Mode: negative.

{"id": "S1", "precursor_mz": 149.0451, "precursor_charge": "1-", "ce": 15, "mz_values": [60.0082, 75.0090, 131.0362, 132.9930, 133.0170, 149.0431], "intensity_values": [39, 50, 100, 17, 47, 29], "assignment": ["", "C2H3O3- (loss of C3H6O2)", "C5H7O4- (loss of H2O)", "", "", ""]}
Assignment: Ion formula C5H9O5-; adduct and structure open. It comes off at 47 s.

{"id": "S2", "precursor_mz": 260.0203, "precursor_charge": "1-", "ce": 15, "mz_values": [74.0257, 79.9581, 93.0349, 107.0507, 119.0500, 120.0529, 121.0282, 135.0445, 136.0761, 150.0315, 163.0389, 180.0656, 181.0698, 185.9967, 199.0049, 200.0095, 214.9996, 260.0205], "intensity_values": [5, 5, 15, 5, 100, 10, 9, 14, 10, 22, 21, 95, 16, 4, 36, 5, 21, 15], "assignment": ["C2H4NO2- (loss of C7H6O4S)", "", "C6H5O- (loss of C3H5NO5S)", "C7H7O- (loss of C2H3NO5S)", "C8H7O- (loss of CH3NO5S)", "", "C7H5O2- (loss of C2H5NO4S)", "C8H7O2- (loss of CH3NO4S)", "C8H10NO- (loss of CO5S)", "", "C9H7O3- (loss of H3NO3S)", "C9H10NO3- (loss of SO3)", "", "", "", "", "", ""]}
Assignment: Ion formula C9H10NO6S-; adduct and structure open. Likely class: Carboxylic acids and derivatives. It comes off at 80 s.

{"id": "S3", "precursor_mz": 165.0409, "precursor_charge": "1-", "ce": 15, "mz_values": [80.0257, 106.0282, 108.0201, 109.0219, 122.0356, 165.0411], "intensity_values": [4, 2, 54, 4, 4, 100], "assignment": ["C3H2N3- (loss of C3H3NO2)", "", "C4H2N3O- (loss of C2H3NO)", "", "", "precursor"]}
Assignment: [M-H]- of 1-Methylxanthine (C6H6N4O2); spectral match. Cn1c(=O)[nH]c2nc[nH]c2c1=O A positional isomer or stereoisomer could give the same spectrum. Class: Organoheterocyclic compounds / Imidazopyrimidines. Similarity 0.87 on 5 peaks. It comes off at 109 s.

{"id": "S4", "precursor_mz": 273.9997, "precursor_charge": "1-", "ce": 15, "mz_values": [93.0345, 150.0555, 151.0586, 194.0449, 273.9985], "intensity_values": [13, 100, 15, 39, 6], "assignment": ["C6H5O- (loss of C3H3NO6S)", "C8H8NO2- (loss of CO5S)", "", "C9H8NO4- (loss of SO3)", ""]}
Assignment: Ion formula C9H8NO7S-; adduct and structure open. Likely class: Carboxylic acids and derivatives. It comes off at 111 s.

{"id": "S5", "precursor_mz": 233.0099, "precursor_charge": "1-", "ce": 15, "mz_values": [79.9572, 92.0250, 105.0332, 108.0209, 109.0285, 110.0327, 120.0212, 121.0297, 122.0247, 127.0760, 135.0444, 136.0491, 138.0319, 142.0494, 153.0171, 153.0545, 154.0227, 154.0296, 154.0576, 155.0344, 233.0096], "intensity_values": [9, 4, 5, 7, 100, 8, 35, 5, 7, 5, 75, 11, 36, 28, 52, 93, 5, 5, 10, 4, 6], "assignment": ["", "", "", "", "C6H5O2- (loss of C2H4O4S)", "", "", "C7H5O2- (loss of CH4O4S)", "", "", "C8H7O2- (loss of H2O4S)", "", "", "", "", "C8H9O3- (loss of SO3)", "", "", "", "C7H7O4- (loss of CH2O2S)", ""]}
Assignment: C8H9O6S-; most likely C8H10O6S as [M-H]-. No structure assigned. Likely class: Organic sulfuric acids and derivatives. It comes off at 117 s.
Chance of each structure for C8H10O6S [M-H]-: 0.47 vanillyl alcohol 4-sulfate, COc1cc(CO)ccc1OS(=O)(=O)O; 0.53 something else

{"id": "S6", "precursor_mz": 137.0237, "precursor_charge": "1-", "ce": 15, "mz_values": [93.0344, 94.0373, 137.0235], "intensity_values": [100, 7, 6], "assignment": ["C6H5O- (loss of CO2)", "", "precursor"]}
Assignment: C7H5O3-; most likely C7H6O3 as [M-H]-. No structure assigned. It comes off at 125 s.
Chance of each structure for C7H6O3 [M-H]-: 0.37 Salicylic acid, O=C(O)c1ccccc1O; 0.04 4-Hydroxybenzoic acid, O=C(O)c1ccc(O)cc1; 0.59 something else

{"id": "S7", "precursor_mz": 188.9847, "precursor_charge": "1-", "ce": 15, "mz_values": [108.0215, 109.0290, 110.0322], "intensity_values": [9, 100, 6], "assignment": ["", "C6H5O2- (loss of SO3)", ""]}
Assignment: C6H5O5S-; most likely C6H6O5S as [M-H]-. No structure assigned. Likely class: Organic sulfuric acids and derivatives. It comes off at 129 s.
Chance of each structure for C6H6O5S [M-H]-: 0.46 Pyrocatechol sulfate, O=S(=O)(O)Oc1ccccc1O; 0.54 something else

{"id": "S8", "precursor_mz": 172.9906, "precursor_charge": "1-", "ce": 15, "mz_values": [93.0345, 94.0377, 172.9902], "intensity_values": [100, 8, 14], "assignment": ["C6H5O- (loss of SO3)", "", "precursor"]}
Assignment: Phenylsulfate, O=S(=O)(O)Oc1ccccc1; C6H6O4S, [M-H]-. No standard was run. Likely class: Organic sulfuric acids and derivatives. It comes off at 137 s.
Chance of each structure for C6H6O4S [M-H]-: 0.94 Phenylsulfate, O=S(=O)(O)Oc1ccccc1; 0.06 something else

{"id": "S9", "precursor_mz": 245.0469, "precursor_charge": "1-", "ce": 15, "mz_values": [122.0374, 149.0603, 150.0682, 164.0838, 165.0916, 166.0948, 245.0466], "intensity_values": [5, 14, 6, 28, 100, 13, 16], "assignment": ["", "C9H9O2- (loss of CH4O3S)", "", "", "C10H13O2- (loss of SO3)", "", "precursor"]}
Assignment: C10H13O5S-; most likely C10H14O5S as [M-H]-. No structure assigned. Likely class: Organic sulfuric acids and derivatives. It comes off at 161 s.

{"id": "S10", "precursor_mz": 107.0502, "precursor_charge": "1-", "ce": 15, "mz_values": [59.0228, 75.0328, 77.0392, 92.0261, 92.1043, 107.0498], "intensity_values": [6, 4, 6, 21, 10, 100], "assignment": ["", "", "C6H5- (loss of CH2O)", "", "", "precursor"]}
Assignment: Ion formula C7H7O-; adduct and structure open. It comes off at 170 s.

{"id": "S11", "precursor_mz": 150.0556, "precursor_charge": "1-", "ce": 15, "mz_values": [93.0346, 94.0377, 150.0554], "intensity_values": [100, 6, 38], "assignment": ["C6H5O- (loss of C2H3NO)", "", "precursor"]}
Assignment: C8H8NO2-; most likely C8H9NO2 as [M-H]-. No structure assigned. It comes off at 181 s.

{"id": "S12", "precursor_mz": 245.0469, "precursor_charge": "1-", "ce": 15, "mz_values": [121.0295, 122.0367, 135.0817, 165.0914, 166.0945, 245.0464], "intensity_values": [14, 10, 4, 100, 13, 7], "assignment": ["C7H5O2- (loss of C3H8O3S)", "", "C9H11O- (loss of CH2O4S)", "C10H13O2- (loss of SO3)", "", "precursor"]}
Assignment: C10H13O5S-; most likely C10H14O5S as [M-H]-. No structure assigned. Likely class: Organic sulfuric acids and derivatives. It comes off at 207 s.
Chance of each structure for C10H14O5S [M-H]-: 0.14 CC(C)c1ccc(CO)cc1OS(=O)(=O)O (in silico); 0.86 something else

{"id": "S13", "precursor_mz": 197.0805, "precursor_charge": "1-", "ce": 15, "mz_values": [81.0338, 111.0443, 123.0448, 125.0573, 133.0644, 135.0811, 137.0589, 153.0913, 154.0954, 197.0785, 197.0830], "intensity_values": [4, 16, 5, 7, 5, 15, 8, 100, 13, 8, 15], "assignment": ["C5H5O- (loss of C5H8O3)", "C6H7O2- (loss of C4H6O2)", "C7H7O2- (loss of C3H6O2)", "", "", "C9H11O- (loss of CH2O3)", "", "C9H13O2- (loss of CO2)", "", "", "precursor"]}
Assignment: C10H13O4-; most likely C10H14O4 as [M-H]-. No structure assigned. It comes off at 217 s.
Chance of each structure for C10H14O4 [M-H]-: 0.12 O=C(O)CCCC1C(=O)CCCC1=O (in silico); 0.06 4-(2,5-dimethyl-4-oxofuran-3-yl)butanoic acid, CC1=C(CCCC(=O)O)C(=O)C(C)O1; 0.82 something else

{"id": "S14", "precursor_mz": 217.0159, "precursor_charge": "1-", "ce": 15, "mz_values": [122.0369, 137.0606, 138.0630], "intensity_values": [32, 100, 9], "assignment": ["", "C8H9O2- (loss of SO3)", ""]}
Assignment: C8H9O5S-; most likely C8H10O5S as [M-H]-. No structure assigned. Likely class: Organic sulfuric acids and derivatives. It comes off at 242 s.
Chance of each structure for C8H10O5S [M-H]-: 0.18 (5-ethyl-2-hydroxyphenyl)oxidanesulfonic acid, CCc1ccc(O)c(OS(=O)(=O)O)c1; 0.06 2-methoxy-4-methylphenol sulfate, COc1cc(C)ccc1OS(=O)(=O)O; 0.04 (4-ethyl-2-hydroxyphenyl) hydrogen sulfate, CCc1ccc(OS(=O)(=O)O)c(O)c1 (in silico); 0.72 something else

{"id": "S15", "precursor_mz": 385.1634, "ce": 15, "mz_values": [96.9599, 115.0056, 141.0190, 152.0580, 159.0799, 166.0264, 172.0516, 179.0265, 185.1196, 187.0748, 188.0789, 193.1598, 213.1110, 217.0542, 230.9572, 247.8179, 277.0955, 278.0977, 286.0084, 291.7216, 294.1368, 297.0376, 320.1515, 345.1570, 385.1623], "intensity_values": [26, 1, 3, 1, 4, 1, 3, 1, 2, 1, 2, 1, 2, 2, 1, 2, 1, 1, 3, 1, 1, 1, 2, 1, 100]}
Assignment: No annotation. It comes off at 243 s.

{"id": "S16", "precursor_mz": 259.0252, "precursor_charge": "1-", "ce": 15, "mz_values": [135.0808, 136.0833, 179.0705, 180.0735, 259.0245], "intensity_values": [69, 6, 100, 13, 7], "assignment": ["C9H11O- (loss of CO5S)", "", "C10H11O3- (loss of SO3)", "", ""]}
Assignment: C10H11O6S-; most likely C10H12O6S as [M-H]-. No structure assigned. It comes off at 260 s.

{"id": "S17", "precursor_mz": 269.1481, "precursor_charge": "1-", "ce": 15, "mz_values": [84.0456, 101.0716, 109.0404, 127.0512, 128.0353, 128.0546, 140.1077, 141.1103, 145.0613, 166.1231, 207.1484, 208.1518, 225.1583, 251.1363, 269.1478], "intensity_values": [10, 9, 39, 92, 29, 11, 54, 5, 100, 4, 86, 16, 4, 5, 28], "assignment": ["C4H6NO- (loss of C9H15NO3)", "C4H9N2O- (loss of C9H12O3)", "C5H5N2O- (loss of C8H16O3)", "C5H7N2O2- (loss of C8H14O2)", "C5H6NO3- (loss of C8H15NO)", "", "C8H14NO- (loss of C5H7NO3)", "", "C5H9N2O3- (loss of C8H12O)", "C10H16NO- (loss of C3H5NO3)", "", "", "", "", "precursor"]}
Assignment: Ion formula C13H21N2O4-; adduct and structure open. Likely class: Carboxylic acids and derivatives. It comes off at 279 s.

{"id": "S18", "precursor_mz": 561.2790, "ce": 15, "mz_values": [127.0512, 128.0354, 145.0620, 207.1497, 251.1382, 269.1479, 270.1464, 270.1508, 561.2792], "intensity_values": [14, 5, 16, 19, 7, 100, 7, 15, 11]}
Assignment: Not annotated. It comes off at 279 s.

{"id": "S19", "precursor_mz": 137.0238, "precursor_charge": "1-", "ce": 15, "mz_values": [93.0343, 94.0381, 137.0236], "intensity_values": [100, 11, 10], "assignment": ["C6H5O- (loss of CO2)", "", "precursor"]}
Assignment: C7H5O3-; most likely C7H6O3 as [M-H]-. No structure assigned. It comes off at 288 s.
Chance of each structure for C7H6O3 [M-H]-: 0.26 Salicylic acid, O=C(O)c1ccccc1O; 0.18 4-Hydroxybenzoic acid, O=C(O)c1ccc(O)cc1; 0.05 O=C(O)C1=CC(=CO)C=C1; 0.51 something else

{"id": "S20", "precursor_mz": 265.1039, "precursor_charge": "1-", "ce": 15, "mz_values": [97.0662, 121.0628, 163.0377, 165.0531, 166.0562, 197.1164, 203.1044, 205.0848, 219.0995, 221.1173, 265.1035], "intensity_values": [5, 15, 14, 100, 8, 4, 4, 8, 17, 7, 14], "assignment": ["C6H9O- (loss of C6H9NaO4)", "C6H10NaO- (loss of C6H8O4)", "C7H8NaO3- (loss of C5H10O2)", "C7H10NaO3- (loss of C5H8O2)", "", "", "C11H16NaO2- (loss of CH2O3)", "C10H14NaO3- (loss of C2H4O2)", "C11H16NaO3- (loss of CH2O2)", "C11H18NaO3- (loss of CO2)", "precursor"]}
Assignment: Ion formula C12H18NaO5-; adduct and structure open. Another ion of the same compound would help confirm this. It comes off at 315 s.

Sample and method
Instrument: Waters SYNAPT G2-S
